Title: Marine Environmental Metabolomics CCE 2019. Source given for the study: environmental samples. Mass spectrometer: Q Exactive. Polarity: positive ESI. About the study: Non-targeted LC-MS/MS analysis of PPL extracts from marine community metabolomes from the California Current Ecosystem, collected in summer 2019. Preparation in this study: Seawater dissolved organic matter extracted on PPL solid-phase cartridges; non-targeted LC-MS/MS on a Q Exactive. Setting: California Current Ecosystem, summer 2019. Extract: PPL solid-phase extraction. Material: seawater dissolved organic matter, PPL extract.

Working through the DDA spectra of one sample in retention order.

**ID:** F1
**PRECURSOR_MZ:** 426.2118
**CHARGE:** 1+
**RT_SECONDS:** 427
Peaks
271.1333/0.313
285.1488/0.353 C18H21O3+
303.1591/0.387 C18H23O4+
313.1433/0.433
317.1383/0.317 C18H21O5+
331.1541/0.577 C19H23O5+ (C2H9NO3 lost)
345.1700/0.527 C20H25O5+ (CH7NO3 lost)
359.1494/0.517 C20H23O6+ (CH9NO2 lost)
363.1805/0.438 C20H27O6+ (CH5NO2 lost)
373.1641/0.525
377.1614/0.472 C20H25O7+ (CH7NO lost)
391.1753/1.000 C21H27O7+ (H2O + NH3 lost)
409.1876/0.551 C21H29O8+ (NH3 lost)
426.2055/0.338
//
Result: Likely formula C21H28O8 ([M+NH4]+, ion C21H32NO8+). (p = 0.97)

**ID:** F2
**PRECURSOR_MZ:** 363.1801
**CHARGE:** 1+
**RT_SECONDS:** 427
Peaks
145.1012/0.333 C11H13+
157.1012/0.328 C12H13+
171.1170/0.347 C13H15+
225.1280/0.355 C16H17O+
239.1430/0.336 C17H19O+
257.1533/0.399
271.1680/0.353
285.1490/0.531 C18H21O3+ (C2H6O3 lost)
299.1650/0.606 C19H23O3+ (CH2O2 + H2O lost)
303.1599/0.341 C18H23O4+ (C2H4O2 lost)
317.1754/0.504 C19H25O4+ (CH2O2 lost)
327.1599/0.523 C20H23O4+ (2 H2O lost)
345.1704/0.859 C20H25O5+ (H2O lost)
363.1806/1.000 C20H27O6+ precursor
//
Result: The ion is C20H27O6+. (p = 1.00)

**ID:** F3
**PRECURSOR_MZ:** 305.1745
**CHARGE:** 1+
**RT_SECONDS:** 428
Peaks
81.0706/0.177 C6H9+
119.0858/0.145 C9H11+
123.0808/0.143 C8H11O+
145.1013/0.591 C11H13+
151.0755/0.828 C9H11O2+
161.0962/0.156 C11H13O+
171.1169/0.167 C13H15+
189.1275/0.255 C13H17O+
207.1380/0.470 C13H19O2+ (C5H6O2 lost)
245.1173/0.141 C15H17O3+ (C3H8O lost)
245.1538/0.187 C16H21O2+ (C2H4O2 lost)
259.1692/0.194 C17H23O2+ (CH2O2 lost)
287.1645/0.362 C18H23O3+ (H2O lost)
305.1751/1.000 C18H25O4+ precursor
//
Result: The ion is C18H25O4+. (p = 1.00)

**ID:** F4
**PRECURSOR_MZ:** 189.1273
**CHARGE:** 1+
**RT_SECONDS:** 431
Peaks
105.0703/0.070 C8H9+ (C5H8O lost)
119.0858/0.128 C9H11+ (C4H6O lost)
131.0857/0.038 C10H11+ (C3H6O lost)
133.0649/0.032 C9H9O+ (C4H8 lost)
133.1013/0.041 C10H13+ (C3H4O lost)
143.0856/0.051 C11H11+ (C2H6O lost)
145.1012/0.204 C11H13+ (C2H4O lost)
147.0805/0.055 C10H11O+ (C3H6 lost)
147.1168/0.209 C11H15+ (C2H2O lost)
156.0934/0.281 C12H12+•
159.1169/0.126 C12H15+ (CH2O lost)
171.1169/0.619 C13H15+ (H2O lost)
174.1040/0.067 C12H14O+•
189.1274/1.000 C13H17O+ precursor
//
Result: The ion is C13H17O+. (p = 1.00)

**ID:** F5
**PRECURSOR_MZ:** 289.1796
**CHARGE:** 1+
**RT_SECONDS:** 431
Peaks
85.0654/0.119 C5H9O+
135.0806/0.126 C9H11O+
171.1168/0.125 C13H15+
173.0962/0.112 C12H13O+
185.1326/0.124 C14H17+
187.1118/0.160 C13H15O+
189.1275/0.170 C13H17O+
205.1225/0.154 C13H17O2+ (C5H8O lost)
213.1275/0.253 C15H17O+ (C3H8O2 lost)
219.1381/0.167 C14H19O2+ (C4H6O lost)
229.1571/0.214
231.1380/0.865 C15H19O2+ (C3H6O lost)
271.1692/0.385 C18H23O2+ (H2O lost)
289.1796/1.000 C18H25O3+ precursor
//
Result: The ion is C18H25O3+. (p = 1.00)

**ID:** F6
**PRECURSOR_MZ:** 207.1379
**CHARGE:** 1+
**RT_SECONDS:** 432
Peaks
85.0290/1.000 C4H5O2+
105.0703/0.220 C8H9+
107.0859/0.292 C8H11+
109.0651/0.188 C7H9O+ (C6H10O lost)
119.0858/0.307 C9H11+ (C4H8O2 lost)
121.1014/0.307 C9H13+ (C4H6O2 lost)
123.1171/0.588 C9H15+ (C4H4O2 lost)
139.1118/0.343 C9H15O+ (C4H4O lost)
147.0806/0.388 C10H11O+ (C3H8O lost)
147.1169/0.420 C11H15+ (C2H4O2 lost)
149.0962/0.226 C10H13O+ (C3H6O lost)
165.1275/0.198 C11H17O+ (C2H2O lost)
189.1275/0.621 C13H17O+ (H2O lost)
207.1379/0.721 C13H19O2+ precursor
//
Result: The ion is C13H19O2+. (p = 1.00)

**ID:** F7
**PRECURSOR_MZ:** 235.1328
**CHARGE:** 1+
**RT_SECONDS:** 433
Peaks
119.0858/0.140 C9H11+
123.0807/0.104 C8H11O+
133.1013/0.118 C10H13+
147.1169/0.145 C11H15+ (C3H4O3 lost)
151.0754/0.610 C9H11O2+ (C5H8O lost)
161.0961/0.134 C11H13O+ (C3H6O2 lost)
161.1324/0.099 C12H17+ (C2H2O3 lost)
175.0755/0.137 C11H11O2+ (C3H8O lost)
175.1118/0.252 C12H15O+ (C2H4O2 lost)
177.0911/0.189 C11H13O2+ (C3H6O lost)
189.1274/0.158 C13H17O+ (CH2O2 lost)
193.1223/0.134 C12H17O2+ (C2H2O lost)
217.1223/0.151 C14H17O2+ (H2O lost)
235.1328/1.000 C14H19O3+ precursor
//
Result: The ion is C14H19O3+. (p = 1.00)

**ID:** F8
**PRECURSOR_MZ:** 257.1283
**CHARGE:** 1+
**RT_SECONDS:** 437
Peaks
184.1122/0.100 C13H14N+ (C2H3NO2 lost)
197.0831/0.086 C13H11NO+•
200.0941/0.154 C12H12N2O+•
201.1387/0.112 C13H17N2+ (C2O2 lost)
212.1071/0.241 C14H14NO+ (CH3NO lost)
214.1075/0.080
227.0816/0.082 C13H11N2O2+ (C2H6 lost)
228.0888/0.455
229.0980/0.407 C13H13N2O2+ (C2H4 lost)
229.1334/0.725 C14H17N2O+ (CO lost)
240.1019/0.075 C15H14NO2+ (NH3 lost)
241.0971/0.120 C14H13N2O2+ (CH4 lost)
242.1049/0.658 C14H14N2O2+•
257.1285/1.000 C15H17N2O2+ precursor
//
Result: The ion is C15H17N2O2+. (p = 1.00)

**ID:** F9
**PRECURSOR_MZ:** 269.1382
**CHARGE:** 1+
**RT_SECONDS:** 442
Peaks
81.0705/0.177 C6H9+
107.0859/0.172 C8H11+
131.0856/0.165 C10H11+
135.0805/0.241 C9H11O+
149.0962/0.493 C10H13O+
153.0910/0.204 C9H13O2+
159.0804/0.273 C11H11O+
167.1067/0.227 C10H15O2+
173.1326/0.344 C13H17+ (CH4O5 lost)
177.0910/1.000 C11H13O2+ (C3H8O3 lost)
195.1016/0.370 C11H15O3+ (C3H6O2 lost)
219.1378/0.792
251.1647/0.170
255.1225/0.441 C13H19O5+ (CH2 lost)
//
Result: The ion is C14H21O5+. (p = 0.91)

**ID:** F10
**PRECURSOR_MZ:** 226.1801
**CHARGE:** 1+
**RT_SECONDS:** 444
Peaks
81.0705/0.256 C6H9+
83.0861/0.185 C6H11+
93.0704/0.133 C7H9+
95.0860/0.221 C7H11+
97.0653/0.088 C6H9O+
97.1017/0.143 C7H13+
107.0859/0.199 C8H11+
121.1015/0.164 C9H13+
163.1482/0.325 C12H19+ (CH5NO2 lost)
166.1219/0.107
180.1747/0.755 C12H22N+ (CH2O2 lost)
181.1585/0.095 C12H21O+ (CH3NO lost)
208.1696/0.148 C13H22NO+ (H2O lost)
226.1802/1.000 C13H24NO2+ precursor
//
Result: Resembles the [M+H-H2O]+ spectrum of Brassylic acid (O=C(O)CCCCCCCCCCCC(=O)O, m/z 227.1642); the precursor differs by +HN -O. Ion formula C13H24NO2+. The scaffold is a hypothesis.

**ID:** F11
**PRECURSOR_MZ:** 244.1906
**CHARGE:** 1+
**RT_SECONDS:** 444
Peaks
81.0705/0.218 C6H9+
83.0861/0.054 C6H11+
84.0815/0.050 C5H10N+
95.0860/0.151 C7H11+
107.0858/0.070 C8H11+
112.1125/0.046 C7H14N+
121.1015/0.068 C9H13+
163.1481/0.147 C12H19+ (CH7NO3 lost)
167.0703/0.057
173.1328/0.048 C13H17+ (H9NO3 lost)
180.1747/0.286 C12H22N+ (CH2O2 + H2O lost)
181.1586/0.060 C12H21O+ (CH5NO2 lost)
208.1699/0.108 C13H22NO+ (2 H2O lost)
226.1801/1.000 C13H24NO2+ (H2O lost)
//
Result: Likely formula C13H25NO3 ([M+H]+, ion C13H26NO3+). (p = 0.97).
Chance of each structure for C13H25NO3 [M+H]+: 0.21 13-amino-13-oxotridecanoic acid, NC(=O)CCCCCCCCCCCC(=O)O (in silico) | 0.79 none of these

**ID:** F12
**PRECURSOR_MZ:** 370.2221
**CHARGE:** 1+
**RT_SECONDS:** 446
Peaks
149.0959/0.219 C10H13O+
205.1225/0.261 C13H17O2+
229.1803/0.210 C13H25O3+
233.1172/0.264
275.1280/0.235 C16H19O4+ (C3H13NO2 lost)
289.1801/0.285 C18H25O3+ (CH7NO3 lost)
293.1382/0.213
307.1541/0.290 C17H23O5+ (C2H9NO lost)
317.1749/0.241 C19H25O4+ (2 H2O + NH3 lost)
321.1334/0.273
335.1484/0.412
335.1857/1.000 C19H27O5+ (H2O + NH3 lost)
353.1592/0.372
353.1964/0.242 C19H29O6+ (NH3 lost)
//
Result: Likely formula C19H28O6 ([M+NH4]+, ion C19H32NO6+). (p = 0.94)

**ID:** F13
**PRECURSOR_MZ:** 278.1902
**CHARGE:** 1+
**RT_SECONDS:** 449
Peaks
84.0813/0.073 C5H10N+
91.0547/0.314 C7H7+
105.0702/0.250 C8H9+
117.0701/0.236 C9H9+
129.0699/0.028 C10H9+
155.0854/0.086 C12H11+
178.0774/0.028
179.0854/0.031 C14H11+ (C6H13N lost)
191.0854/0.145 C15H11+ (C5H13N lost)
204.0933/0.021
205.1011/0.067 C16H13+ (C4H11N lost)
218.1089/0.075 C17H14+•
233.1323/0.437 C18H17+ (C2H7N lost)
278.1900/1.000 C20H24N+ precursor
//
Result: The ion is C20H24N+. (p = 1.00)

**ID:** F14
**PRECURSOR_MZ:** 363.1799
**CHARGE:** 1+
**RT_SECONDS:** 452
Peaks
105.0702/0.312 C8H9+
107.0858/0.324 C8H11+
157.1011/0.310 C12H13+
171.1168/0.347 C13H15+
243.1382/0.346 C16H19O2+
257.1537/0.410 C17H21O2+
271.1686/0.311
285.1486/0.527 C18H21O3+ (C2H6O3 lost)
299.1644/0.547 C19H23O3+ (CH2O2 + H2O lost)
303.1599/0.370 C18H23O4+ (C2H4O2 lost)
317.1750/0.490 C19H25O4+ (CH2O2 lost)
327.1598/0.412 C20H23O4+ (2 H2O lost)
345.1700/0.696 C20H25O5+ (H2O lost)
363.1803/1.000 C20H27O6+ precursor
//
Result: The ion is C20H27O6+. (p = 1.00)

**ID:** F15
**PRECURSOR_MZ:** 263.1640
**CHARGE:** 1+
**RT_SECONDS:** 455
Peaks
105.0702/0.040 C8H9+
119.0857/0.089 C9H11+
133.1012/0.071 C10H13+
135.0805/0.054 C9H11O+
147.0804/0.136 C10H11O+
157.1012/0.042 C12H13+
159.1168/0.058 C12H15+
161.0960/0.119 C11H13O+
185.1324/0.051 C14H17+ (C2H6O3 lost)
189.0909/0.090 C12H13O2+ (C4H10O lost)
203.1430/0.094 C14H19O+ (C2H4O2 lost)
207.1015/0.101 C12H15O3+ (C4H8 lost)
245.1535/0.066 C16H21O2+ (H2O lost)
263.1640/1.000 C16H23O3+ precursor
//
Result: The ion is C16H23O3+. (p = 1.00)

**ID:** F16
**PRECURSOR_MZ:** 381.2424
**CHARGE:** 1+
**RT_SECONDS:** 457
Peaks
95.0496/0.216 C6H7O+
105.0703/0.128 C8H9+
119.0858/0.125 C9H11+
131.0857/0.100 C10H11+
133.1013/0.111 C10H13+
145.1013/0.183 C11H13+
147.0805/0.132 C10H11O+
151.0755/0.141 C9H11O2+
157.1012/0.116 C12H13+
159.1169/0.090 C12H15+
161.0960/0.155 C11H13O+
173.0962/0.321 C12H13O+
201.1274/0.097 C14H17O+
381.2420/1.000 C25H33O3+ precursor
//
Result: The ion is C25H33O3+. (p = 0.96)

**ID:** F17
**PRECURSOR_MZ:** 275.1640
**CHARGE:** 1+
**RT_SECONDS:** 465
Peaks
119.0858/0.063 C9H11+
133.1012/0.101 C10H13+
145.1011/0.073 C11H13+
159.0805/0.104 C11H11O+
159.1171/0.059 C12H15+
173.0960/0.083 C12H13O+
187.1120/0.059 C13H15O+ (C4H8O2 lost)
201.0908/0.076 C13H13O2+ (C4H10O lost)
215.1093/0.086
215.1431/0.565 C15H19O+ (C2H4O2 lost)
229.1224/0.071 C15H17O2+ (C2H6O lost)
257.1160/0.075
257.1536/0.099 C17H21O2+ (H2O lost)
275.1638/1.000 C17H23O3+ precursor
//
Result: The ion is C17H23O3+. (p = 0.95)

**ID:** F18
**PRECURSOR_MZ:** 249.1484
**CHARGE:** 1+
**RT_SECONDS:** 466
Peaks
95.0497/0.090 C6H7O+
107.0859/0.120 C8H11+
121.1014/0.109 C9H13+
123.0442/0.088 C7H7O2+
133.1014/0.077 C10H13+
137.0598/0.385 C8H9O2+
151.0754/0.313 C9H11O2+ (C6H10O lost)
161.0960/0.085 C11H13O+ (C4H8O2 lost)
175.1116/0.076 C12H15O+ (C3H6O2 lost)
185.1326/0.076 C14H17+ (CH2O2 + H2O lost)
189.0910/0.251 C12H13O2+ (C3H8O lost)
189.1273/0.144 C13H17O+ (C2H4O2 lost)
231.1378/0.428 C15H19O2+ (H2O lost)
249.1484/1.000 C15H21O3+ precursor
//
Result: Likely formula C15H20O3 ([M+H]+, ion C15H21O3+). (p = 0.95)

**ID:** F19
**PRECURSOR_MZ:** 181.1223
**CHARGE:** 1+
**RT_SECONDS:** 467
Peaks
81.0704/0.023 C6H9+
93.0703/0.045 C7H9+ (C4H8O2 lost)
95.0860/0.061 C7H11+ (C4H6O2 lost)
107.0858/0.121 C8H11+ (C3H6O2 lost)
119.0857/0.017 C9H11+ (C2H6O2 lost)
121.0649/0.019 C8H9O+ (C3H8O lost)
121.1013/0.079 C9H13+ (C2H4O2 lost)
123.0805/0.024 C8H11O+ (C3H6O lost)
125.0599/0.026 C7H9O2+ (C4H8 lost)
135.1168/0.253 C10H15+ (CH2O2 lost)
139.0753/0.044 C8H11O2+ (C3H6 lost)
145.1012/0.063 C11H13+ (2 H2O lost)
163.1116/0.200 C11H15O+ (H2O lost)
181.1222/1.000 C11H17O2+ precursor
//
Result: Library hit: Dihydroactinidiolide; C11H16O2; [M+H]+; CC1(C)CCCC2(C)OC(=O)C=C12.

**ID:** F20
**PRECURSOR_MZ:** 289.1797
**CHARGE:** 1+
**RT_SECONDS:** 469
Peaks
85.0654/0.371 C5H9O+
109.0652/0.105 C7H9O+
111.0808/0.102 C7H11O+
145.1013/0.102 C11H13+
147.0805/0.131 C10H11O+
151.0755/0.150 C9H11O2+
161.0961/0.099 C11H13O+
171.1168/0.092 C13H15+
173.0961/0.096 C12H13O+
187.1114/0.133 C13H15O+
213.1274/0.239 C15H17O+ (C3H8O2 lost)
229.1579/0.126
271.1690/0.257
289.1794/1.000 C18H25O3+ precursor
//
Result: The ion is C18H25O3+. (p = 1.00)

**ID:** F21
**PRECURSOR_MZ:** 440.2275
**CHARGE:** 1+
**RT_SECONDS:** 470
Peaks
81.0707/0.440 C6H9+
107.0858/0.351 C8H11+
285.1484/0.425
299.1647/0.368 C19H23O3+
313.1436/0.388 C19H21O4+
327.1596/0.400 C20H23O4+
331.1547/0.365 C19H23O5+
345.1703/0.626 C20H25O5+ (C2H9NO3 lost)
359.1857/0.375 C21H27O5+ (CH7NO3 lost)
373.1655/0.597 C21H25O6+ (CH9NO2 lost)
387.1774/0.352
391.1786/0.625
405.1920/1.000 C22H29O7+ (H2O + NH3 lost)
423.2098/0.445
//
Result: Likely formula C22H30O8 ([M+NH4]+, ion C22H34NO8+). (p = 0.93)

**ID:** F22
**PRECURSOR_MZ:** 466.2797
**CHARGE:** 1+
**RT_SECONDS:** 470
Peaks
81.0704/0.065 C6H9+
84.0441/0.105 C4H6NO+
95.0850/0.044 C7H11+
102.0555/0.137 C4H8NO2+
107.0858/0.050 C8H11+
119.0859/0.050 C9H11+
124.0758/0.087 C7H10NO+
142.0864/0.093 C7H12NO2+
222.1492/0.052 C13H20NO2+
234.1491/0.115 C14H20NO2+
371.1855/0.044 C22H27O5+ (C3H13NO2 lost)
431.2081/0.072
448.2699/1.000 C25H38NO6+ (H2O lost)
466.2807/0.732 C25H40NO7+ precursor
//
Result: The ion is C25H40NO7+. (p = 1.00)

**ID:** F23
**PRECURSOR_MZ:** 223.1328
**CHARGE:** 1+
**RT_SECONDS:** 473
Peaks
83.0861/0.314 C6H11+
85.0290/0.791 C4H5O2+
107.0859/0.877 C8H11+
109.1016/0.160 C8H13+
121.1014/0.156 C9H13+
125.0963/1.000 C8H13O+ (C5H6O2 lost)
139.1118/0.564 C9H15O+ (C4H4O2 lost)
149.0235/0.382
163.1118/0.231 C11H15O+ (C2H4O2 lost)
165.0909/0.163 C10H13O2+ (C3H6O lost)
181.1223/0.623 C11H17O2+ (C2H2O lost)
191.1067/0.117 C12H15O2+ (CH4O lost)
205.1222/0.161 C13H17O2+ (H2O lost)
223.1328/0.715 C13H19O3+ precursor
//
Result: The ion is C13H19O3+. (p = 1.00)

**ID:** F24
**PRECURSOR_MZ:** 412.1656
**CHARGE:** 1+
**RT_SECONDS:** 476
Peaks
91.0547/0.049 C7H7+ benzyl/tropylium
95.0497/0.011
107.0495/0.484 C7H7O+ hydroxybenzyl
132.0445/0.011
173.0709/0.027
200.0818/0.189 C11H10N3O+
261.1020/0.088
278.1286/0.895
288.1128/0.116
363.1426/0.012
377.1991/0.013
394.1548/0.032
395.1649/0.012
412.1654/1.000 C25H22N3O3+ precursor
//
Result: Neutral formula C25H21N3O3 ([M+H]+); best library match Coelenteramide, SMILES O=C(Cc1ccc(O)cc1)Nc1ncc(-c2ccc(O)cc2)nc1Cc1ccccc1.

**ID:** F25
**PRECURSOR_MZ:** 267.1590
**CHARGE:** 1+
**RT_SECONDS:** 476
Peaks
81.0705/0.083 C6H9+
85.0290/0.908 C4H5O2+
119.0858/0.058 C9H11+
123.1170/1.000 C9H15+
125.0599/0.168 C7H9O2+
133.1013/0.048 C10H13+
151.0754/0.077 C9H11O2+
175.0756/0.049
175.1116/0.051 C12H15O+ (C3H8O3 lost)
189.1273/0.068 C13H17O+ (C2H6O3 lost)
207.1018/0.047 C12H15O3+ (C3H8O lost)
207.1378/0.167 C13H19O2+ (C2H4O2 lost)
249.1478/0.060
267.1585/0.457 C15H23O4+ precursor
//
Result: The ion is C15H23O4+. (p = 1.00)

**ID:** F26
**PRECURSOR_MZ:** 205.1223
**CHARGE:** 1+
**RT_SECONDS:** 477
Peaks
79.0549/0.111 C6H7+
81.0705/0.480 C6H9+
93.0704/0.395 C7H9+
95.0860/0.510 C7H11+
97.1017/0.095 C7H13+
107.0859/0.428 C8H11+ (C5H6O2 lost)
109.1015/0.554 C8H13+ (C5H4O2 lost)
121.1014/1.000 C9H13+ (C4H4O2 lost)
123.1170/0.238 C9H15+ (C4H2O2 lost)
135.1169/0.459 C10H15+ (C3H2O2 lost)
145.1011/0.084 C11H13+ (C2H4O2 lost)
149.1326/0.801 C11H17+ (C2O2 lost)
163.1481/0.091
205.1223/0.151 C13H17O2+ precursor
//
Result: The ion is C13H17O2+. (p = 0.99)

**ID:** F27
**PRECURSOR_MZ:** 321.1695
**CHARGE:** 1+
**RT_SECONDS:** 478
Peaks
89.0602/0.531
107.0860/0.375 C8H11+
109.1015/0.686 C8H13+
119.0858/0.379 C9H11+
145.1014/0.371 C11H13+
151.0968/0.440 C6H15O4+
215.1430/0.431 C15H19O+
229.1225/0.375 C15H17O2+ (C3H8O3 lost)
243.1380/0.556 C16H19O2+ (C2H6O3 lost)
257.1533/0.544
261.1491/0.524 C16H21O3+ (C2H4O2 lost)
275.1646/0.490 C17H23O3+ (CH2O2 lost)
303.1594/0.807 C18H23O4+ (H2O lost)
321.1701/1.000 C18H25O5+ precursor
//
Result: Likely formula C18H24O5 ([M+H]+, ion C18H25O5+). (p = 0.85)

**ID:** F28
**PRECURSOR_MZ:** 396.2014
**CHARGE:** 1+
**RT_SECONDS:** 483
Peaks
95.0860/0.913 C7H11+
145.1012/0.533 C11H13+
157.1013/0.455 C12H13+
173.0960/0.361 C12H13O+
201.0909/0.485 C13H13O2+
217.1223/0.403 C14H17O2+
245.1173/0.396 C15H17O3+
262.1437/0.759 C15H20NO3+
276.1594/1.000 C16H22NO3+
336.1809/0.798 C18H26NO5+ (C2H4O2 lost)
347.1487/0.308
361.1635/0.416
361.2016/0.343
379.1750/0.453
//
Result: The ion is C20H30NO7+. (p = 1.00)

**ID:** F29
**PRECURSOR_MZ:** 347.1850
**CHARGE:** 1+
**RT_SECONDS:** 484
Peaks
81.0705/0.402 C6H9+
93.0703/0.332 C7H9+
95.0860/0.348 C7H11+
107.0859/0.387 C8H11+
121.1015/0.383 C9H13+
145.1010/0.315 C11H13+
157.1015/0.288 C12H13+
193.0861/0.563 C11H13O3+
269.1540/0.330 C18H21O2+ (C2H6O3 lost)
283.1696/0.408 C19H23O2+ (CH2O2 + H2O lost)
301.1802/0.421 C19H25O3+ (CH2O2 lost)
311.1642/0.296 C20H23O3+ (2 H2O lost)
329.1752/0.644 C20H25O4+ (H2O lost)
347.1859/1.000 C20H27O5+ precursor
//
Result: The ion is C20H27O5+. (p = 0.99)

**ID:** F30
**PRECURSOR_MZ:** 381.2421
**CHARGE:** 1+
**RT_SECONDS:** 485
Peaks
95.0496/0.185 C6H7O+
105.0702/0.110 C8H9+
119.0857/0.109 C9H11+
131.0856/0.094 C10H11+
133.1013/0.097 C10H13+
143.0855/0.082 C11H11+
145.1012/0.152 C11H13+
147.0805/0.117 C10H11O+
151.0754/0.135 C9H11O2+
157.1012/0.102 C12H13+
161.0961/0.146 C11H13O+
173.0961/0.288 C12H13O+
201.1273/0.083 C14H17O+
381.2422/1.000 C25H33O3+ precursor
//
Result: The ion is C25H33O3+. (p = 0.96)

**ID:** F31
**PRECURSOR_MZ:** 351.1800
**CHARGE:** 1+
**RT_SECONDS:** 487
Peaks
81.0705/1.000 C6H9+
93.0704/0.351 C7H9+
95.0861/0.447 C7H11+
119.0858/0.341 C9H11+
121.1014/0.348 C9H13+
171.1169/0.344 C13H15+
259.1324/0.346
273.1494/0.502 C17H21O3+ (C2H6O3 lost)
287.1648/0.356 C18H23O3+ (CH2O2 + H2O lost)
319.1552/0.379 C18H23O5+ (CH4O lost)
332.7376/0.426
333.1703/0.485 C19H25O5+ (H2O lost)
333.2397/0.379
351.1801/0.534 C19H27O6+ precursor
//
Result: The ion is C19H27O6+. (p = 0.99)

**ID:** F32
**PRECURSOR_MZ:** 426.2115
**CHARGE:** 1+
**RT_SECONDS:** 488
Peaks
81.0706/0.613 C6H9+
89.0603/1.000 C4H9O2+
93.0704/0.572 C7H9+
95.0861/0.455 C7H11+
133.0860/0.545 C6H13O3+
299.1278/0.439 C18H19O4+
317.1385/0.481 C18H21O5+
331.1540/0.682
359.1486/0.530
363.1809/0.411 C20H27O6+ (CH5NO2 lost)
377.1596/0.895 C20H25O7+ (CH7NO lost)
391.1703/0.637
391.3053/0.620
409.1829/0.508
//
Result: The ion is C21H32NO8+. (p = 0.99)

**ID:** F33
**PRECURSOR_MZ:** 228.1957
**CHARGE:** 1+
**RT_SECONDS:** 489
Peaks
81.0705/0.406 C6H9+
83.0861/0.340 C6H11+
93.0704/0.139 C7H9+
95.0860/1.000 C7H11+
97.1017/0.269 C7H13+
109.1015/0.649 C8H13+
111.0808/0.108 C7H11O+
119.0857/0.193 C9H11+
133.1013/0.225 C10H13+ (C3H13NO2 lost)
147.1169/0.123 C11H15+ (C2H11NO2 lost)
151.1482/0.107 C11H19+ (C2H7NO2 lost)
175.1482/0.667 C13H19+ (2 H2O + NH3 lost)
193.1587/0.238 C13H21O+ (H2O + NH3 lost)
228.1958/0.106 C13H26NO2+ precursor
//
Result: The ion is C13H26NO2+. (p = 1.00)
